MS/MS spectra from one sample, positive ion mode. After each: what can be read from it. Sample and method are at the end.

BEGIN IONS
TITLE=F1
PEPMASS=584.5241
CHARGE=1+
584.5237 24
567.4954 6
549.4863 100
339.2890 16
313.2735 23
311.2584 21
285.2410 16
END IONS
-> Lipid: DG 32:1 (C35H66O5, [M+NH4]+). Sum composition; the individual chains are not resolved. Retention 451 s.
Annotated peaks: 584.5237 = C35H70NO5+ precursor; 567.4954 = C35H67O5+ (NH3 lost); 549.4863 = C35H65O4+ (H2O + NH3 lost); 339.2890 = C21H39O3+; 313.2735 = C19H37O3+; 311.2584 = C19H35O3+; 285.2410 = C17H33O3+

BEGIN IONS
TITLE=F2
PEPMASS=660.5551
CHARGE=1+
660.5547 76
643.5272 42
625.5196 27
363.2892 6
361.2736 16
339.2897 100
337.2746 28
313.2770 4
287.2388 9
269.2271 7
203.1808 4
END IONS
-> Fragments are those of a diacylglycerol. Mass fits DG 38:5, C41H70O5, as [M+NH4]+. Retention 457 s.
Annotated peaks: 660.5547 = C41H74NO5+ precursor; 643.5272 = C41H71O5+ (NH3 lost); 625.5196 = C41H69O4+ (H2O + NH3 lost); 363.2892 = C23H39O3+; 361.2736 = C23H37O3+; 339.2897 = C21H39O3+; 337.2746 = C21H37O3+; 287.2388 = C20H31O+; 269.2271 = C20H29+

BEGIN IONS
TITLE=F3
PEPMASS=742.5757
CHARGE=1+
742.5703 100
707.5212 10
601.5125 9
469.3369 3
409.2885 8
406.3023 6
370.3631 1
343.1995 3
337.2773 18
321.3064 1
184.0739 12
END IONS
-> Lipid: PC O-34:3 (C42H80NO7P, [M+H]+). Retention 459 s.
Annotated peaks: 742.5703 = C42H81NO7P+ precursor; 409.2885 = C24H42O3P+; 337.2773 = C24H35N+•; 184.0739 = C5H15NO4P+

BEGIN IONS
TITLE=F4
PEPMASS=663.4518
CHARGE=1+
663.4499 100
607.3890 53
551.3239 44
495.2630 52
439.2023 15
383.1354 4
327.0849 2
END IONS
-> [M+H]+, C42H63O4P, CC(C)(C)c1ccc(OP(=O)(Oc2ccc(C(C)(C)C)cc2C(C)(C)C)Oc2ccc(C(C)(C)C)cc2C(C)(C)C)c(C(C)(C)C)c1, Tris(2,4-di-tert-butylphenyl)phosphate [level 2] No standard was run, so an isomer is possible. Retention 461 s.
Annotated peaks: 663.4499 = C42H64O4P+ precursor; 607.3890 = C38H56O4P+ (C4H8 lost); 495.2630 = C30H40O4P+; 439.2023 = C26H32O4P+

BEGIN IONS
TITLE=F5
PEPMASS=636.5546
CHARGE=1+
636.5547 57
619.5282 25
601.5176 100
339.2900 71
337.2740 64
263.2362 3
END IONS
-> Lipid: DG 18:1_18:2 (C39H70O5, [M+NH4]+). Retention 463 s.
Annotated peaks: 636.5547 = C39H74NO5+ precursor; 619.5282 = C39H71O5+ (NH3 lost); 601.5176 = C39H69O4+ (H2O + NH3 lost); 339.2900 = C21H39O3+; 337.2740 = C21H37O3+

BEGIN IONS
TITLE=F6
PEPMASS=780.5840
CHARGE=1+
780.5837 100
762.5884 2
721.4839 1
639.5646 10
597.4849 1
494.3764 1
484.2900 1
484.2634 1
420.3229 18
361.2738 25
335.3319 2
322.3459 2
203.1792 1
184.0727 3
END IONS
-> Formula only (level 4): ion C45H83NO7P+; adduct uncertain. Retention 474 s.
Annotated peaks: 780.5837 = C45H83NO7P+ precursor; 494.3764 = C29H53NO3P+; 420.3229 = C22H47NO4P+; 361.2738 = C23H37O3+; 335.3319 = C23H43O+; 322.3459 = C22H44N+; 184.0727 = C5H15NO4P+

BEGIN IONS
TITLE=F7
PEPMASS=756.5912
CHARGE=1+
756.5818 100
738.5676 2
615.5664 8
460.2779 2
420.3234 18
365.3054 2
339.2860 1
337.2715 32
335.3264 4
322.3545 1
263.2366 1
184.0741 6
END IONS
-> Precursor ion composition C43H83NO7P+; no structure assigned. Retention 476 s.
Annotated peaks: 756.5818 = C43H83NO7P+ precursor; 420.3234 = C22H47NO4P+; 365.3054 = C23H41O3+; 337.2715 = C21H37O3+; 184.0741 = C5H15NO4P+

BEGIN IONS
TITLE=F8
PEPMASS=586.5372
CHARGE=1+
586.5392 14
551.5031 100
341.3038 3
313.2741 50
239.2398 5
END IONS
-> [M+NH4]+ of DG 16:0_16:0, C35H68O5 (rule-based lipid annotation). Retention 478 s.
Annotated peaks: 586.5392 = C35H72NO5+ precursor; 551.5031 = C35H67O4+ (H2O + NH3 lost); 313.2741 = C19H37O3+

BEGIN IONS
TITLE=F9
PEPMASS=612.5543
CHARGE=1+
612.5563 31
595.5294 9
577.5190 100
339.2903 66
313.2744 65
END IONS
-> Lipid: DG 16:0_18:1 (C37H70O5, [M+NH4]+). Retention 479 s.
Annotated peaks: 612.5563 = C37H74NO5+ precursor; 595.5294 = C37H71O5+ (NH3 lost); 577.5190 = C37H69O4+ (H2O + NH3 lost); 339.2903 = C21H39O3+; 313.2744 = C19H37O3+

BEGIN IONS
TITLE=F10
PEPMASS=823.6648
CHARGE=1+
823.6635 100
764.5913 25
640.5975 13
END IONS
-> [M+Na]+ of SM 41:1;O2, C46H93N2O6P. Estimated probability 0.95. Retention 479 s.
Annotated peaks: 823.6635 = C46H93N2NaO6P+ precursor; 764.5913 = C43H84NNaO6P+ (C3H9N lost)

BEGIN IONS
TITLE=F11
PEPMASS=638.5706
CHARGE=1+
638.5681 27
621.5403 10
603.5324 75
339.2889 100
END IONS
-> Level 3: DG 18:1_18:1 | C39H72O5 | [M+NH4]+. Double-bond positions are not determined. Retention 484 s.
Annotated peaks: 638.5681 = C39H76NO5+ precursor; 603.5324 = C39H71O4+ (H2O + NH3 lost); 339.2889 = C21H39O3+

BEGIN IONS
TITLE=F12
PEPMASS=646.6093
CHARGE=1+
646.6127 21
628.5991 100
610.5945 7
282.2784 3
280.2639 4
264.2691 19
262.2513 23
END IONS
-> Ion C42H80NO3+, likely [M+H]+ of C42H79NO3; structure open. Class: Sphingolipids. Estimated probability 0.99. Retention 491 s.
Annotated peaks: 646.6127 = C42H80NO3+ precursor; 628.5991 = C42H78NO2+ (H2O lost); 610.5945 = C42H76NO+ (2 H2O lost); 264.2691 = C18H34N+; 262.2513 = C18H32N+

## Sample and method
Species: Homo sapiens
Run details: clinical group: metabolic syndrome; time: visit 1; material: plasma
Data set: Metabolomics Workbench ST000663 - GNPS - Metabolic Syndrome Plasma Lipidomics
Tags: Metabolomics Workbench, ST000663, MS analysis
